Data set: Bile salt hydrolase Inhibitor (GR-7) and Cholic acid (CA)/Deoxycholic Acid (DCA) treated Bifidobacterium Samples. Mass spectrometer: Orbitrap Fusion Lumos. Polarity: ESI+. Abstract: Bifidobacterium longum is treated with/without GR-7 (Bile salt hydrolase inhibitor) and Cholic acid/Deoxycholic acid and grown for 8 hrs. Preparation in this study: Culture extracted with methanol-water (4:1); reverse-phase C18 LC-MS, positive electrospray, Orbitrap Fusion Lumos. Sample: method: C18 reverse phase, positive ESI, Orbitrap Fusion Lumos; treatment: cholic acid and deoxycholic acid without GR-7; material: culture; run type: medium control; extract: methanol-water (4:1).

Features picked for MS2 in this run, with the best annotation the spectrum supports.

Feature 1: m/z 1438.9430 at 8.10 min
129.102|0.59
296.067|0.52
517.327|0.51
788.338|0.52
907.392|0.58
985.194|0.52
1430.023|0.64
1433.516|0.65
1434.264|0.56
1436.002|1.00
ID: No annotation.

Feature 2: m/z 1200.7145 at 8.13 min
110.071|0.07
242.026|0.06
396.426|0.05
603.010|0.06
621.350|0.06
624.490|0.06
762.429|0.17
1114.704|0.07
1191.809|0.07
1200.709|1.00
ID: Unassigned.

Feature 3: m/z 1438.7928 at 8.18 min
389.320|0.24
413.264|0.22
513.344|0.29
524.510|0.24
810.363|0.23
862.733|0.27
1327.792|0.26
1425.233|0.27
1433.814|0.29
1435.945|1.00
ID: No annotation.

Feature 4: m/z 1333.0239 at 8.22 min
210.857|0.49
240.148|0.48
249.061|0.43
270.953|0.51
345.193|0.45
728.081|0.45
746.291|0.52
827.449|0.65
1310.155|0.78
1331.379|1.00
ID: Not annotated.

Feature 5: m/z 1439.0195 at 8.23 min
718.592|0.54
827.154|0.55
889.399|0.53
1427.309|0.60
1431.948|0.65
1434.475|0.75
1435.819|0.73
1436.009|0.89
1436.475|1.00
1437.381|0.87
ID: No confident match or formula.

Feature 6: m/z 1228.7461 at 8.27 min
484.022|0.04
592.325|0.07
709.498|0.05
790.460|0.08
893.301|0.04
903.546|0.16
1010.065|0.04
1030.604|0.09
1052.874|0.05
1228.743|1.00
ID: Not annotated.

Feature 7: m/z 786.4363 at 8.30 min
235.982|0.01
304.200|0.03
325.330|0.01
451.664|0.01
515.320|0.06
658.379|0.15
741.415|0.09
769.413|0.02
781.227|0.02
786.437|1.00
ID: Unassigned.

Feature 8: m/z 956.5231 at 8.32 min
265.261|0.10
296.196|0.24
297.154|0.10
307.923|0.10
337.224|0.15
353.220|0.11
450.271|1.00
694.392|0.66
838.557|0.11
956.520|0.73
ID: Not annotated.

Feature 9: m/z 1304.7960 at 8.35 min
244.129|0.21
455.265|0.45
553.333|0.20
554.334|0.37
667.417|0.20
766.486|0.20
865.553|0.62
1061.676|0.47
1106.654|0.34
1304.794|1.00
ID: No confident match or formula.

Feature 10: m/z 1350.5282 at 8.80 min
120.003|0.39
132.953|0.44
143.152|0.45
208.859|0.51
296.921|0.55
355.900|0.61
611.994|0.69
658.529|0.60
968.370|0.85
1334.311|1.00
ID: Not annotated.

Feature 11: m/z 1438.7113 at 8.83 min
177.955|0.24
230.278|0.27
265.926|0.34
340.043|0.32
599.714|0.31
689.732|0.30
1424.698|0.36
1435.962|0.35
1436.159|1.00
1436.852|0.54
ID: No annotation.

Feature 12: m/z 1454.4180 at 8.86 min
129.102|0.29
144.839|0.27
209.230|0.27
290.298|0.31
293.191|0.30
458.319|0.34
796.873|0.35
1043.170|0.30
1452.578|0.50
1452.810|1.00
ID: Not annotated.

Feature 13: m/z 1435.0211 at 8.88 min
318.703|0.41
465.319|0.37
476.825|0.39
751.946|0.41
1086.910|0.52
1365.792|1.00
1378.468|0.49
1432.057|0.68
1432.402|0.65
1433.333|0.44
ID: No confident match or formula.

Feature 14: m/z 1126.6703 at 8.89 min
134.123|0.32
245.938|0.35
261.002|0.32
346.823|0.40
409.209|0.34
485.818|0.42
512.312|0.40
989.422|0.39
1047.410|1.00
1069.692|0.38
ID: Unknown.

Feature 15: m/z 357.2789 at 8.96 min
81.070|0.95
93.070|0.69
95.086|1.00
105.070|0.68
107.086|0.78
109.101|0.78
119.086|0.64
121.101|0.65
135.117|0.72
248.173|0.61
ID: The ion is C24H37O2+. Likely class: Steroids and steroid derivatives. May be an in-source fragment. Estimated probability 0.99.
Assigned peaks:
  135.117 = C10H15+
  121.101 = C9H13+
  119.086 = C9H11+
  109.101 = C8H13+
  107.086 = C8H11+
  105.070 = C8H9+
  95.086 = C7H11+
  93.070 = C7H9+
  81.070 = C6H9+

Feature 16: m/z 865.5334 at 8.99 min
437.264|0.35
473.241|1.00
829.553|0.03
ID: Not annotated.

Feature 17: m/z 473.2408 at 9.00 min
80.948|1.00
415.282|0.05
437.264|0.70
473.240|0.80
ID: Not annotated.

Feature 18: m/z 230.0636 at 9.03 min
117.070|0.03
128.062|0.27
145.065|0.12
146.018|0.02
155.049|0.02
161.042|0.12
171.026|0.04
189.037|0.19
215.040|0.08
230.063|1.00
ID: The ion is C13H12NOS+. Likely class: Benzothiazoles. Estimated probability 1.00.
Assigned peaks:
  230.063 = C13H12NOS+ (precursor)
  215.040 = C12H9NOS+•
  189.037 = C11H9OS+
  171.026 = C11H7S+
  161.042 = C10H9S+
  155.049 = C11H7O+
  145.065 = C10H9O+
  128.062 = C10H8+•
  117.070 = C9H9+

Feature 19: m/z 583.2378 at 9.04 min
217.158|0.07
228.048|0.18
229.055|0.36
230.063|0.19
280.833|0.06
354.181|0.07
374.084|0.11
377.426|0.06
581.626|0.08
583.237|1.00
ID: Unassigned.

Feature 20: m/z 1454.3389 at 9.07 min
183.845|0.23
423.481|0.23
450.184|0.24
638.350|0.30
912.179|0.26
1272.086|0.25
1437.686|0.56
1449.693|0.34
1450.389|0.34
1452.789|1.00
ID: Not annotated.

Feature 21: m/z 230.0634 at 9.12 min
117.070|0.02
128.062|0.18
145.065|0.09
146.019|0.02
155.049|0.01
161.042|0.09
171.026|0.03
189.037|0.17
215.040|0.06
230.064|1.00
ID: The ion is C13H12NOS+. Likely class: Benzothiazoles. Estimated probability 1.00.
Assigned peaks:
  230.064 = C13H12NOS+ (precursor)
  215.040 = C12H9NOS+•
  189.037 = C11H9OS+
  171.026 = C11H7S+
  161.042 = C10H9S+
  155.049 = C11H7O+
  145.065 = C10H9O+
  128.062 = C10H8+•
  117.070 = C9H9+

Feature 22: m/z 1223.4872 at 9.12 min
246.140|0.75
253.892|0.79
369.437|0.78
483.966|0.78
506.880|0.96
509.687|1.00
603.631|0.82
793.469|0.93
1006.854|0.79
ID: No annotation.

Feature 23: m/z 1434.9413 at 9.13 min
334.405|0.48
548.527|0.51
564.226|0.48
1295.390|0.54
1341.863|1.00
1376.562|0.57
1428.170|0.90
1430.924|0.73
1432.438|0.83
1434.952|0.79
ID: Unknown.

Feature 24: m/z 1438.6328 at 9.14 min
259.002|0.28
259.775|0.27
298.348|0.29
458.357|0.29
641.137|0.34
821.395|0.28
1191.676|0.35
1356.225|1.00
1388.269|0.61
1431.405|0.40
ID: Not annotated.

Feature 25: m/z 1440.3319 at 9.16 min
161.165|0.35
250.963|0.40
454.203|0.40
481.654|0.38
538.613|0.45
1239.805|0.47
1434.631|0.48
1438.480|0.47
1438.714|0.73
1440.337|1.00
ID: No annotation.

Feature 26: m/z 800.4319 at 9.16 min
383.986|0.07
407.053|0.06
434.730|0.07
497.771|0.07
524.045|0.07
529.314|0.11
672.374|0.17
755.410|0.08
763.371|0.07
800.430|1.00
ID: Unknown.

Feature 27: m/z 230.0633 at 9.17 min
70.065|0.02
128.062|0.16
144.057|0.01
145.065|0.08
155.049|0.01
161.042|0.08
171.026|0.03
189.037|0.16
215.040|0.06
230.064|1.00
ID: The ion is C13H12NOS+. Likely class: Benzothiazoles. Estimated probability 1.00.
Assigned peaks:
  230.064 = C13H12NOS+ (precursor)
  215.040 = C12H9NOS+•
  189.037 = C11H9OS+
  171.026 = C11H7S+
  161.042 = C10H9S+
  155.049 = C11H7O+
  145.065 = C10H9O+
  128.062 = C10H8+•

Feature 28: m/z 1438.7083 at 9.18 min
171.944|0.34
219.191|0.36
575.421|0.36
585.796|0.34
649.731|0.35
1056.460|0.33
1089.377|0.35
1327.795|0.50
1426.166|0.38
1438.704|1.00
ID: Unknown.

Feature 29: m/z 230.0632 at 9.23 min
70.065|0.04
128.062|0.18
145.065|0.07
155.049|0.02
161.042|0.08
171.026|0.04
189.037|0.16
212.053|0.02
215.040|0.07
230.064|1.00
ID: The ion is C13H12NOS+. Estimated probability 1.00.
Assigned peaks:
  230.064 = C13H12NOS+ (precursor)
  215.040 = C12H9NOS+•
  212.053 = C13H10NS+
  189.037 = C11H9OS+
  171.026 = C11H7S+
  161.042 = C10H9S+
  155.049 = C11H7O+
  145.065 = C10H9O+
  128.062 = C10H8+•

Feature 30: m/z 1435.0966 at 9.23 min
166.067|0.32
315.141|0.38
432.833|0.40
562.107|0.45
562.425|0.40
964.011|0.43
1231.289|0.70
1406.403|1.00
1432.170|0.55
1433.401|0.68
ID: Unknown.

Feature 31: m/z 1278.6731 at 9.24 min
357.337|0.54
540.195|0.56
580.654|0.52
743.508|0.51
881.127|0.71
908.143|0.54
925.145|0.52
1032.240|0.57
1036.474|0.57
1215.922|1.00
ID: No annotation.

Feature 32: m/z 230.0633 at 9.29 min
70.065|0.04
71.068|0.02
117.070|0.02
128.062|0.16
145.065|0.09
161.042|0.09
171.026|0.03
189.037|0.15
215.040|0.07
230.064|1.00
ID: The ion is C13H12NOS+. Estimated probability 1.00.
Assigned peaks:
  230.064 = C13H12NOS+ (precursor)
  215.040 = C12H9NOS+•
  189.037 = C11H9OS+
  171.026 = C11H7S+
  161.042 = C10H9S+
  145.065 = C10H9O+
  128.062 = C10H8+•
  117.070 = C9H9+

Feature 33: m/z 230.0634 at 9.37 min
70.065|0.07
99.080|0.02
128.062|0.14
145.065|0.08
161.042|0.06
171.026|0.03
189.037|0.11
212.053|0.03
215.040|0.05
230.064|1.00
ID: The ion is C13H12NOS+. Estimated probability 1.00.
Assigned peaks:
  230.064 = C13H12NOS+ (precursor)
  215.040 = C12H9NOS+•
  212.053 = C13H10NS+
  189.037 = C11H9OS+
  171.026 = C11H7S+
  161.042 = C10H9S+
  145.065 = C10H9O+
  128.062 = C10H8+•

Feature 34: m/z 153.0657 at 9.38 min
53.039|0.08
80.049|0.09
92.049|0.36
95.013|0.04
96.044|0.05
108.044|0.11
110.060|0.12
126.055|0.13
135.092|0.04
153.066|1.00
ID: [M+H]+ of C7H8N2O2; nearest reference Cn1ccc(=O)c(C(=N)O)c1, or a close isomer. Class: Organoheterocyclic compounds > Pyridines and derivatives.
Assigned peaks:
  153.066 = C7H9N2O2+ (precursor)
  108.044 = C6H6NO+
  95.013 = C5H3O2+
  92.049 = C6H6N+
  80.049 = C5H6N+
  53.039 = C4H5+

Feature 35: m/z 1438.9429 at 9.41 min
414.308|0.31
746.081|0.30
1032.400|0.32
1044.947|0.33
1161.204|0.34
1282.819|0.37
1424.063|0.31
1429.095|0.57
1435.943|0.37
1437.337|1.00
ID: Unassigned.

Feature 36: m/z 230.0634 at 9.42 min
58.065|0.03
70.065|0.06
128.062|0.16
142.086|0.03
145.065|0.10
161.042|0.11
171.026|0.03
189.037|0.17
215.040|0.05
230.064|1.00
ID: The ion is C13H12NOS+. Estimated probability 1.00.
Assigned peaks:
  230.064 = C13H12NOS+ (precursor)
  215.040 = C12H9NOS+•
  189.037 = C11H9OS+
  171.026 = C11H7S+
  161.042 = C10H9S+
  145.065 = C10H9O+
  128.062 = C10H8+•

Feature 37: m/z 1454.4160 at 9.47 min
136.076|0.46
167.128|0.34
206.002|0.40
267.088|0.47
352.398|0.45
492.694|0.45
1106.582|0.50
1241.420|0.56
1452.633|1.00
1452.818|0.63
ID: No annotation.

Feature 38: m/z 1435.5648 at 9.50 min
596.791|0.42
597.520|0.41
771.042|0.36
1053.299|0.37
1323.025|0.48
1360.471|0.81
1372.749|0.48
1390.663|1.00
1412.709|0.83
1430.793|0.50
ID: No confident match or formula.
